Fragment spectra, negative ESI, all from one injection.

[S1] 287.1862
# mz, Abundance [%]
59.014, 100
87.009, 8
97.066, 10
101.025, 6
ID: Ion formula C15H27O5-; adduct and structure open. Estimated probability 0.98. It comes off at 0.9 min. CE 30.
Annotated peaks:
59.014: C2H3O2-
87.009: C3H3O3-
97.066: C6H9O-
101.025: C4H5O3-

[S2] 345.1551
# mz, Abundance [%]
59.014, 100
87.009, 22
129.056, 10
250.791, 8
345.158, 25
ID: Ion formula C16H25O8-; adduct and structure open. Estimated probability 0.97. It comes off at 0.9 min. CE 30.
Annotated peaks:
59.014: C2H3O2-
87.009: C3H3O3-
129.056: C6H9O3-
345.158: C16H25O8- (precursor)

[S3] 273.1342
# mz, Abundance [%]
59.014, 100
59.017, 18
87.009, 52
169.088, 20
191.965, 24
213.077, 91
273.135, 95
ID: Ion formula C13H21O6-; adduct and structure open. Estimated probability 1.00. It comes off at 0.9 min. CE 30.
Annotated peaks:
59.014: C2H3O2-
87.009: C3H3O3-
213.077: C10H13O5- (C3H8O lost)
273.135: C13H21O6- (precursor)

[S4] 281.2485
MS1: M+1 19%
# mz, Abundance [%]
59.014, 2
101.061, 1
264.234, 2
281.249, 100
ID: Ion formula C18H33O2-; adduct and structure open. Estimated probability 0.94. It comes off at 0.9 min. CE 30.
Annotated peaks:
59.014: C2H3O2-
101.061: C5H9O2-
281.249: C18H33O2- (precursor)

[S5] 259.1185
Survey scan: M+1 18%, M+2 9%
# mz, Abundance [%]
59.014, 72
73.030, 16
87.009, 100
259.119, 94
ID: Ion formula C12H19O6-; adduct and structure open. Estimated probability 0.99. It comes off at 0.9 min. CE 30.
Annotated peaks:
59.014: C2H3O2-
73.030: C3H5O2-
87.009: C3H3O3-
259.119: C12H19O6- (precursor)

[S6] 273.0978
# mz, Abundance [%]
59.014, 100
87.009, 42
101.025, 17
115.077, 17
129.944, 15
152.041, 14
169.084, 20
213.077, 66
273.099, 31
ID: Ion formula C12H17O7-; adduct and structure open. Estimated probability 0.99. It comes off at 0.9 min. CE 30.
Annotated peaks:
59.014: C2H3O2-
87.009: C3H3O3-
101.025: C4H5O3-
115.077: C6H11O2-
213.077: C10H13O5- (C2H4O2 lost)
273.099: C12H17O7- (precursor)

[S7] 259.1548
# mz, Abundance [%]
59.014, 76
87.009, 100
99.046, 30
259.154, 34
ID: Ion formula C13H23O5-; adduct and structure open. Estimated probability 1.00. It comes off at 1.0 min. CE 30.
Annotated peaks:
59.014: C2H3O2-
87.009: C3H3O3-
99.046: C5H7O2-
259.154: C13H23O5- (precursor)

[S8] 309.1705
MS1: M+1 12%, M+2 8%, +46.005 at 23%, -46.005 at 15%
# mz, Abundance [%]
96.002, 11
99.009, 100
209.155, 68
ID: Ion formula C17H25O5-; adduct and structure open. Estimated probability 0.95. It comes off at 0.9 min. CE 30.
Annotated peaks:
99.009: C4H3O3-
209.155: C13H21O2-

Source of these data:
Organism or sample type: Caenorhabditis elegans
Mass spectrometer: Thermo Orbitrap ID-X Tribrid
This injection: material: whole worms (day 1 adults); medium: NGM plates with OP50, 51 mM NaCl; genotype: osm-8(dr170) mutant; time: day 1 adult; method: negative mode lipidomics, C18; chromatography: Reversed phase; Thermo Accucore Vanquish C18+ UHPLC (100 x 2.1mm, 1.5um)
Data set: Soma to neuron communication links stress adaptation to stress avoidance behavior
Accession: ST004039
